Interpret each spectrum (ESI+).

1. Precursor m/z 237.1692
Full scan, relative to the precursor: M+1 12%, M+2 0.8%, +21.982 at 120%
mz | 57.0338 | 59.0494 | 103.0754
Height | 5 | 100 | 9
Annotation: Fragment formulas: 103.0754 C5H11O2+, 59.0494 C3H7O+, 57.0338 C3H5O+. Likely formula C11H24O5 ([M+H]+, ion C11H25O5+). Class: Organooxygen compounds. RT = 5.1 min

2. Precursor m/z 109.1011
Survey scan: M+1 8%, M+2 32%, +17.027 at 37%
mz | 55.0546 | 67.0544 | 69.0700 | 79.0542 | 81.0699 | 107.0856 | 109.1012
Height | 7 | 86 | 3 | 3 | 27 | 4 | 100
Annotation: Assigned ions: 81.0699 C6H9+, 67.0544 C5H7+, 55.0546 C4H7+. Ion formula C8H13+; adduct and structure open. RT = 4.4 min

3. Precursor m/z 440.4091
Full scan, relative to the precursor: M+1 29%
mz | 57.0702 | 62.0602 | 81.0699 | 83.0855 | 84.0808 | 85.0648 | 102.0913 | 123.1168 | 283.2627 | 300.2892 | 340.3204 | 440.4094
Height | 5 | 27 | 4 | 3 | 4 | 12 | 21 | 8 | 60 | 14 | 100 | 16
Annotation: Fragments: 340.3204 C21H42NO2+, 283.2627 C18H35O2+. Likely formula C27H53NO3 ([M+H]+, ion C27H54NO3+). Class: Fatty Acyls. RT = 4.6 min.
Possible structures for C27H53NO3 [M+H]+ (probability): CCCCCCCCCCCCCCCC(=O)OCCN1C(C)(C)CC(O)CC1(C)C (in silico) (20%); something else (80%)

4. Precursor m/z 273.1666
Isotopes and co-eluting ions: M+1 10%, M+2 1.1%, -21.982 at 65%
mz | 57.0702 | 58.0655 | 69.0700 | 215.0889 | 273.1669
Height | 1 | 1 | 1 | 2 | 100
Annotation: Likely formula C12H26O5 ([M+Na]+, ion C12H26NaO5+). Another ion of the same compound would help confirm this. RT = 5.0 min

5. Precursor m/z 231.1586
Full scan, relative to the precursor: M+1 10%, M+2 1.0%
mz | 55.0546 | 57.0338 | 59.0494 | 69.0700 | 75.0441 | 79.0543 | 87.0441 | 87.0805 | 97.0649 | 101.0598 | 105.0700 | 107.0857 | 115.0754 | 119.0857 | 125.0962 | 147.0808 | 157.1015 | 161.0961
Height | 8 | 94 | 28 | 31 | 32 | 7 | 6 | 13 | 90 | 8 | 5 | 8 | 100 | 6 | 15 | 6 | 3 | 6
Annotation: Fragment formulas: 115.0754 C6H11O2+, 97.0649 C6H9O+, 57.0338 C3H5O+. Ion formula C12H23O4+; adduct and structure open. RT = 4.4 min

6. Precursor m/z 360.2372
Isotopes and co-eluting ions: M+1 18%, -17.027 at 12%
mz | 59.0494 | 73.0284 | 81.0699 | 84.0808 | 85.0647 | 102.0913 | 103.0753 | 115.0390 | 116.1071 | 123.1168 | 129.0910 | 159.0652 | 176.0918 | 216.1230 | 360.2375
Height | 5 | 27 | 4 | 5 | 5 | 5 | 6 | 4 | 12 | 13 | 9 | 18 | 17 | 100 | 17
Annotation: Peaks explained: 216.1230 C10H18NO4+, 176.0918 C7H14NO4+, 159.0652 C7H11O4+, 123.1168 C9H15+, 116.1071 C6H14NO+, 73.0284 C3H5O2+. The ion is best explained as C18H34NO6+. RT = 4.9 min

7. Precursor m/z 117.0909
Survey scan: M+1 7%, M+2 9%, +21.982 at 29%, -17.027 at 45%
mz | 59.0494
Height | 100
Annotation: Ion formula C6H13O2+; adduct and structure open. RT = 5.1 min

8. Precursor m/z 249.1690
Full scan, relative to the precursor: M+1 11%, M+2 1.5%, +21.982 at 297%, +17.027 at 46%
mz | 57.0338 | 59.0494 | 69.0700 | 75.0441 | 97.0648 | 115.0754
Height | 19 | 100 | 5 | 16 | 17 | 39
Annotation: Fragment formulas: 115.0754 C6H11O2+, 59.0494 C3H7O+. Likely formula C12H24O5 ([M+H]+, ion C12H25O5+). Class: Organooxygen compounds. RT = 4.3 min

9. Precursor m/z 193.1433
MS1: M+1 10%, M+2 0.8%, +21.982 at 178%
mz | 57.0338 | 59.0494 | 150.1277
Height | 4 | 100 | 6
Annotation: Fragment formulas: 59.0494 C3H7O+, 57.0338 C3H5O+. Likely formula C9H20O4 ([M+H]+, ion C9H21O4+). Class: Organooxygen compounds. RT = 5.1 min.
Possible structures for C9H20O4 [M+H]+ (probability): 2-[2-(2-hydroxypropoxy)propoxy]propan-1-ol, CC(O)COC(C)COC(C)CO (21%); 3-[3-(3-hydroxypropoxy)propoxy]propan-1-ol, OCCCOCCCOCCCO (13%); 1-[2-(2-hydroxypropoxy)propoxy]propan-2-ol, CC(O)COCC(C)OCC(C)O (5%); something else (61%)

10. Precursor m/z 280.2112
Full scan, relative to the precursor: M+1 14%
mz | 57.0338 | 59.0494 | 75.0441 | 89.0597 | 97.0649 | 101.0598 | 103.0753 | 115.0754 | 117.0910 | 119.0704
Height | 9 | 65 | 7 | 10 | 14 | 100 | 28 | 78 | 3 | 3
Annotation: Ion formula C13H30NO5+; adduct and structure open. RT = 4.5 min

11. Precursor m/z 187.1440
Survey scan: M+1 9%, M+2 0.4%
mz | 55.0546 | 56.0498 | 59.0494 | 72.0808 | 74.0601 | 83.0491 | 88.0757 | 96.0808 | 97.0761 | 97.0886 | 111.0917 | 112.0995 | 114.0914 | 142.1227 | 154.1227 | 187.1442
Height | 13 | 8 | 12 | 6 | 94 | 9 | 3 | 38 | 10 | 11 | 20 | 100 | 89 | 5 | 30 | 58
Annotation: Fragment formulas: 114.0914 C6H12NO+, 111.0917 C6H11N2+, 96.0808 C6H10N+, 74.0601 C3H8NO+, 59.0494 C3H7O+, 55.0546 C4H7+. Likely formula C9H18N2O2 ([M+H]+, ion C9H19N2O2+). RT = 5.1 min.
Possible structures for C9H18N2O2 [M+H]+ (probability): CC1(C)CC(=NO)CC(C)(C)N1O (25%); 5-ethyl-3-hydroxy-2,2,4,4-tetramethyl-1-oxidoimidazol-1-ium, CCC1=[N+]([O-])C(C)(C)N(O)C1(C)C (11%); 3-hydroxy-2,2,4,4,6-pentamethyl-1-oxido-5H-pyrimidin-1-ium, CC1=[N+]([O-])C(C)(C)N(O)C(C)(C)C1 (7%); CC1=[N+]([O-])C(C)C(C)N(O)C1(C)C (5%); something else (52%)

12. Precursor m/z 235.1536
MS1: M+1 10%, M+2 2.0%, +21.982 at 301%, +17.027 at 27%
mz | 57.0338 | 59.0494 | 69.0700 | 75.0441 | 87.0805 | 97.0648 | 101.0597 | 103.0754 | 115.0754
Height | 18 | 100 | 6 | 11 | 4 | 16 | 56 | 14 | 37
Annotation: Likely formula C11H22O5 ([M+H]+, ion C11H23O5+). RT = 4.6 min

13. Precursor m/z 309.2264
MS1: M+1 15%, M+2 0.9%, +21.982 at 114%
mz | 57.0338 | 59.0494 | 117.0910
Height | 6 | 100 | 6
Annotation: Peaks explained: 117.0910 C6H13O2+, 59.0494 C3H7O+, 57.0338 C3H5O+. Likely formula C15H32O6 ([M+H]+, ion C15H33O6+). Class: Organooxygen compounds. RT = 4.7 min.
Possible structures for C15H32O6 [M+H]+ (probability): PPG (5), CC(O)COC(C)COC(C)COC(C)COC(C)CO (28%); CC(O)COCC(C)OC(C)COCC(C)OC(C)CO (8%); CC(O)COC(C)COCC(C)OCC(C)OCC(C)O (4%); OCCCOCCCOCCCOCCCOCCCO (3%); something else (57%)

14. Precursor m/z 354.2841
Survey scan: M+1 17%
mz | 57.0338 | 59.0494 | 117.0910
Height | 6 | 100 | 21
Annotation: Fragments: 117.0910 C6H13O2+, 59.0494 C3H7O+. Likely formula C17H36O6 ([M+NH4]+, ion C17H40NO6+). Class: Organooxygen compounds. RT = 4.7 min.
Possible structures for C17H36O6 [M+NH4]+ (probability): CCOCC(C)OCC(C)OCC(C)OCC(C)OCC(C)O (46%); CCOC(C)COC(C)COC(C)COC(C)COC(C)CO (29%); something else (25%)

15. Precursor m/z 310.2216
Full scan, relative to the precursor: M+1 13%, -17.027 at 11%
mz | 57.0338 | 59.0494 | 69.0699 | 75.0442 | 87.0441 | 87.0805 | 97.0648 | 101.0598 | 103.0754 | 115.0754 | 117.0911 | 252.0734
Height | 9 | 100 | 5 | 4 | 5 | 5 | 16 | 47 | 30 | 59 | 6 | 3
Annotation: Peaks explained: 115.0754 C6H11O2+, 103.0754 C5H11O2+, 101.0598 C5H9O2+, 59.0494 C3H7O+. Ion formula C14H32NO6+; adduct and structure open. Class: Organooxygen compounds. RT = 4.4 min

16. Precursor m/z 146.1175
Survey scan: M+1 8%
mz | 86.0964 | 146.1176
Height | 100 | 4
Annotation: Ion formula C7H16NO2+; adduct and structure open. Class: Carboxylic acids and derivatives. RT = 5.0 min

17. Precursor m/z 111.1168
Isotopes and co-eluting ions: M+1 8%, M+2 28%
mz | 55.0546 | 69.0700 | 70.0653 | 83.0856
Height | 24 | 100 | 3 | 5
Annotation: Main product ions: 69.0700 C5H9+, 55.0546 C4H7+. Ion formula C8H15+; adduct and structure open. Possibly formed in the source. RT = 5.0 min

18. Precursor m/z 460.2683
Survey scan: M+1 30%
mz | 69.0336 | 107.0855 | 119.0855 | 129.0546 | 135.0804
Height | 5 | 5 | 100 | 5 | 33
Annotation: Main product ions: 135.0804 C9H11O+, 119.0855 C9H11+, 107.0855 C8H11+. Precursor ion composition C26H38NO6+; no structure assigned. RT = 4.7 min

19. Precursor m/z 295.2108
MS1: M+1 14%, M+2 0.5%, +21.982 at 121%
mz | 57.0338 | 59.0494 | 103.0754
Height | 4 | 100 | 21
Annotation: Fragment formulas: 103.0754 C5H11O2+, 59.0494 C3H7O+. Likely formula C14H30O6 ([M+H]+, ion C14H31O6+). Class: Organooxygen compounds. RT = 5.0 min.
Possible structures for C14H30O6 [M+H]+ (probability): COCCOCCCOCCCOCCOCCOC (in silico) (8%); CC(O)COCC(C)OCCOC(C)COCC(C)O (6%); CC(O)COC(C)COCCOCC(C)OCC(C)O (5%); OCCCOCCCOCCCOCCOCCCO (in silico) (3%); something else (78%)

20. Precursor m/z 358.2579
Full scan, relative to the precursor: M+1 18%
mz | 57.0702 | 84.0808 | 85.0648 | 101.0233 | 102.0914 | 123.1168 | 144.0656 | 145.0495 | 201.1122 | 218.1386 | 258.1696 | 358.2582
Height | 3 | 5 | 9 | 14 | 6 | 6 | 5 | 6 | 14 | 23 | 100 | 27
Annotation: Fragment formulas: 258.1696 C13H24NO4+, 218.1386 C10H20NO4+, 201.1122 C10H17O4+, 145.0495 C6H9O4+, 101.0233 C4H5O3+, 85.0648 C5H9O+. Likely formula C19H35NO5 ([M+H]+, ion C19H36NO5+). RT = 4.8 min.
Possible structures for C19H35NO5 [M+H]+ (probability): CCCCOC(=O)CCC(=O)OCCN1C(C)(C)CC(O)CC1(C)C (in silico) (20%); CC(C)COC(=O)CCC(=O)OCCN1C(C)(C)CC(O)CC1(C)C (in silico) (3%); something else (77%)

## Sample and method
Species: Mus musculus
Acquired on: Thermo Exactive Plus Orbitrap
Sample: method: HILIC, positive mode; treatment: medium control (no LPS, complete medium); material: bone marrow-derived macrophages; time: 9 h; genotype: wild type; chromatography: HILIC; XBridge BEH Amide (150 x 2.1mm, 2.5um)
Study: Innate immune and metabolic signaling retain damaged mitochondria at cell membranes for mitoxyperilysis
